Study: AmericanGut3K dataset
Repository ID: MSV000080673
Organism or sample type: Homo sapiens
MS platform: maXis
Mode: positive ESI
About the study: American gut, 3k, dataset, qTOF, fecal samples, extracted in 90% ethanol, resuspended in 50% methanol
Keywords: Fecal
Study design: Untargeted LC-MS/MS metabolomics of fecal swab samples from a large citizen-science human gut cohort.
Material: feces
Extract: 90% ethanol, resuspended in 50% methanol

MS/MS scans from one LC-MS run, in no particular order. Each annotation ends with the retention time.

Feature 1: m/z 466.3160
strong (>30%): 412.284 [C26H38NO3+ (loss of 3 H2O)] 430.295 [C26H40NO4+ (loss of 2 H2O)]
medium (5-30%): 337.250 [C24H33O+ (loss of C2H11NO5)] 413.290 431.297 448.306 [C26H42NO5+ (loss of H2O)] 466.315 [C26H44NO6+ precursor] 449.315 [C26H43NO5+•] 319.243 [C24H31+ (loss of C2H13NO6)] 209.131 [C16H17+] 213.162 [C16H21+] 414.288 225.161 227.179 [C17H23+] 159.118 338.253
weak (<5%): 169.098 157.099
Annotation: Tentative: glycocholic acid (C26H43NO6, [M+H]+), CC(CCC(=O)NCC(=O)O)C1CCC2C3C(O)CC4CC(O)CCC4(C)C3CC(O)C12C, or a close isomer. Compound class: Lipids and lipid-like molecules > Steroids and steroid derivatives. Retention time: 4.4 min.

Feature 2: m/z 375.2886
strong (>30%): 357.277 [C24H37O2+ (loss of H2O)] 339.267 [C24H35O+ (loss of 2 H2O)]
medium (5-30%): 358.281 147.117 [C11H15+] 311.279 133.104 201.164 [C15H21+ (loss of C9H18O3)] 157.101 [C12H13+] 105.070 [C8H9+] 215.178 [C16H23+ (loss of C8H16O3)] 375.292 [C24H39O3+ precursor] 151.147 [C11H19+] 135.117 [C10H15+] 322.255 95.083 125.077 340.264 167.108
Annotation: Composition C24H39O3+; not identified further. Likely class: Steroids and steroid derivatives. Retention time: 4.5 min.

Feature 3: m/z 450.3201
strong (>30%): 414.301 [C26H40NO3+ (loss of 2 H2O)] 432.311 [C26H42NO4+ (loss of H2O)] 415.305
medium (5-30%): 339.269 [C24H35O+ (loss of C2H9NO4)] 412.283 201.163 [C15H21+] 321.261 [C17H37O5+ (loss of C9H7N)] 430.295 416.307 177.126 [C12H17O+] 433.310 189.164 [C14H21+] 409.237 158.081 [C7H12NO3+] 252.157 145.102 135.117 [C10H15+] 95.086
Annotation: Tentative: Glycoursodeoxycholic acid (C26H43NO5, [M+H]+), N(CC(=O)O)C(=O)CCC(C)C1CCC2C3C(O)CC4CC(O)CCC4(C)C3CCC12C, or a close isomer. Compound class: Lipids and lipid-like molecules / Steroids and steroid derivatives. Retention time: 4.9 min.

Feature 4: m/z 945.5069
strong (>30%): 357.279
medium (5-30%): 358.282 375.289 [C24H39O3+]
weak (<5%): 847.536 [C48H79O10S+ (loss of H2O4S)] 848.543 749.571 339.268 376.293 359.286 767.582 865.552 750.573 866.556 473.258 215.179 161.133 195.138 175.147
Annotation: Composition C48H81O14S2+; not identified further. Likely class: Steroids and steroid derivatives. Retention time: 4.5 min.
Candidates for C24H40O7S [2M+H]+, with the chance of each: 0.13 Ursodeoxycholic acid 3-sulfate, CC(CCC(=O)O)C1CCC2C3C(O)CC4CC(OS(=O)(=O)O)CCC4(C)C3CCC12C; 0.12 CC(CCC(=O)O)C1CCC2C3CCC4CC(OS(=O)(=O)O)CCC4(C)C3CC(O)C12C; 0.06 deoxycholic acid 12-sulfate, CC(CCC(=O)O)C1CCC2C3CCC4CC(O)CCC4(C)C3CC(OS(=O)(=O)O)C12C; 0.04 Chenodeoxycholic acid sulfate, CC(CCC(=O)O)C1CCC2C3C(OS(=O)(=O)O)CC4CC(O)CCC4(C)C3CCC12C; 0.65 not listed

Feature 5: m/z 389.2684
strong (>30%): 371.258 [C24H35O3+ (loss of H2O)] 325.252 [C23H33O+ (loss of CH2O2 + H2O)]
medium (5-30%): 372.263 353.248 [C24H33O2+ (loss of 2 H2O)] 147.116 [C11H15+] 355.264 389.265 [C24H37O4+ precursor] 373.273 145.102 [C11H13+] 335.238 [C24H31O+ (loss of 3 H2O)] 326.257 213.163 [C16H21+ (loss of C8H16O4)] 199.148 [C15H19+ (loss of C9H18O4)] 354.251
weak (<5%): 307.243 [C23H31+ (loss of CH6O4)] 309.260 161.131 185.133
Annotation: Composition C24H37O4+; not identified further. Likely class: Steroids and steroid derivatives. Retention time: 5.2 min.

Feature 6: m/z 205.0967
strong (>30%): 188.070 [C11H10NO2+ (loss of NH3)]
medium (5-30%): 146.060 [C9H8NO+ (loss of C2H5NO)] 205.096 [C11H13N2O2+ precursor] 189.073 118.065 [C8H8N+ (loss of C3H5NO2)] 159.089
weak (<5%): 144.080 [C10H10N+ (loss of CH3NO2)] 132.080 [C9H10N+ (loss of C2H3NO2)] 170.060 [C11H8NO+ (loss of H2O + NH3)] 142.061 130.064 143.073 147.061
Annotation: Level 2: Tryptophan | C11H12N2O2 | [M+H]+ | NC(Cc1c[nH]c2ccccc12)C(=O)O Ambiguous: O=C(O)CNCc1c[nH]c2ccccc12 fits too. (Organoheterocyclic compounds / Indoles and derivatives). Retention time: 1.9 min.

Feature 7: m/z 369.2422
strong (>30%): 369.242 [C24H33O3+ precursor] 147.081 [C10H11O+] 323.236 [C23H31O+ (loss of CH2O2)] 173.097 [C12H13O+ (loss of C12H20O2)] 121.065 [C8H9O+]
medium (5-30%): 351.234 81.071 159.118 133.094 161.095 [C11H13O+] 145.102 [C11H13+] 135.082 353.260 148.083 333.217 338.126 197.133 [C15H17+ (loss of C9H16O3)] 149.132 [C11H17+]
Annotation: Composition C24H33O3+; not identified further. Retention time: 4.9 min.

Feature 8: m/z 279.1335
strong (>30%): 136.075 [C8H10NO+ (loss of C6H9NO3)] 116.070 [C5H10NO2+ (loss of C9H9NO2)] 279.134 [C14H19N2O4+ precursor]
medium (5-30%): 262.105 117.072
weak (<5%): 121.065 [C8H9O+ (loss of C6H10N2O3)] 137.079 147.044 [C9H7O2+ (loss of C5H12N2O2)] 190.084 119.049 [C8H7O+ (loss of C6H12N2O3)] 152.056 120.053 221.088 234.106 120.087 114.056 132.065 [C5H10NO3+ (loss of C9H9NO)] 91.054 [C7H7+ (loss of C7H12N2O4)]
Annotation: [M+H]+ of C14H18N2O4. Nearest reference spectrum tyrosyl-proline, C1(C(=O)O)CCCN1C(=O)C(N)Cc1ccc(O)cc1; the fit is partial, so an isomer is as likely. (Organic acids and derivatives > Carboxylic acids and derivatives). Retention time: 1.9 min.

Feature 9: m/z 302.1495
strong (>30%): 159.091 [C10H11N2+ (loss of C6H9NO3)] 285.123 [C16H17N2O3+ (loss of NH3)] 302.152
medium (5-30%): 132.080 [C9H10N+ (loss of C7H10N2O3)] 130.064 160.096 116.071 286.125 142.066 144.082 170.057 [C6H8N3O3+ (loss of C10H12)] 300.148 287.141 114.050 238.130
weak (<5%): 171.080 284.135 300.112
Annotation: Level 3: C16H19N3O3 | [M+H]+ | trp-pro or isomer | NC(Cc1c[nH]c2ccccc12)C(=O)N1CCCC1C(=O)O. Class: Organic acids and derivatives / Carboxylic acids and derivatives. Retention time: 2.7 min.

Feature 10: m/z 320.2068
strong (>30%): 123.116 [C9H15+ (loss of C6H15NO6)] 243.159 [C13H23O4+ (loss of C2H7NO2)]
medium (5-30%): 183.137 [C11H19O2+ (loss of C4H11NO4)] 81.069 [C6H9+] 241.181 181.158 [C12H21O+ (loss of C3H9NO5)] 318.297 163.148 [C12H19+ (loss of C3H11NO6)] 182.160 244.165
weak (<5%): 303.230 190.078 232.098 82.070 242.178 138.821 212.085 243.123
Annotation: Likely formula C15H26O6 ([M+NH4]+, ion C15H30NO6+). Retention time: 5.2 min.

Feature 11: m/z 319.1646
strong (>30%): 166.086 [C9H12NO2+ (loss of C8H11NO2)] 194.080 [C10H12NO3+ (loss of C7H11NO)] 148.076 [C9H10NO+ (loss of C8H13NO3)] 301.153 [C17H21N2O3+ (loss of H2O)] 319.167 [C17H23N2O4+ precursor]
medium (5-30%): 273.160 [C16H21N2O2+ (loss of CH2O2)] 291.170 [C16H23N2O3+ (loss of CO)] 134.061 304.118 167.087 302.151 203.068 274.166 195.083 149.078 188.106 [C12H14NO+ (loss of C5H9NO3)] 258.119 132.081 [C9H10N+ (loss of C8H13NO4)]
Annotation: Likely formula C17H22N2O4 ([M+H]+, ion C17H23N2O4+). Retention time: 3.5 min.

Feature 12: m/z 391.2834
strong (>30%): 355.263 [C24H35O2+ (loss of 2 H2O)] 373.275 [C24H37O3+ (loss of H2O)] 309.257 [C23H33+ (loss of CH6O4)] 391.286 [C24H39O4+ precursor]
medium (5-30%): 145.102 [C11H13+] 356.266 371.257 374.276 337.254 310.262 215.180 [C16H23+ (loss of C8H16O4)] 149.132 [C11H17+] 147.117 253.182 372.265 353.244 146.104 121.101
Annotation: [M+H]+ of C24H38O4. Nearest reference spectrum 12-Ketolithocholic acid, C(C)(CCC(=O)O)C1CCC2C3CCC4CC(O)CCC4(C)C3CC(=O)C12C; the fit is partial, so an isomer is as likely. Class: Lipids and lipid-like molecules / Steroids and steroid derivatives. Retention time: 5.2 min.

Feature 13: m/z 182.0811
strong (>30%): 164.070 [C9H10NO2+ (loss of H2O)] 136.076 [C8H10NO+ (loss of CH2O2)]
medium (5-30%): 182.081 [C9H12NO3+ precursor] 165.071
weak (<5%): 140.075 165.092 125.025 137.059 159.973 132.084 164.215 162.911 158.988
Annotation: Likely formula C9H11NO3 ([M+H]+, ion C9H12NO3+). Retention time: 2.9 min.

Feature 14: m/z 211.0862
strong (>30%): 211.086 [C13H11N2O+ precursor]
medium (5-30%): 168.068 [C11H8N2+•] 196.062 [C12H8N2O+•]
weak (<5%): 183.092 [C12H11N2+ (loss of CO)] 169.071 181.079 184.096 197.063 182.086
Annotation: C13H10N2O, seen as [M+H]+. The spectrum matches Pyocyanin, Cn1c2cccc(=O)c-2nc2ccccc21 (MSI level 2). Compound class: Organoheterocyclic compounds / Diazanaphthalenes. Retention time: 2.1 min.
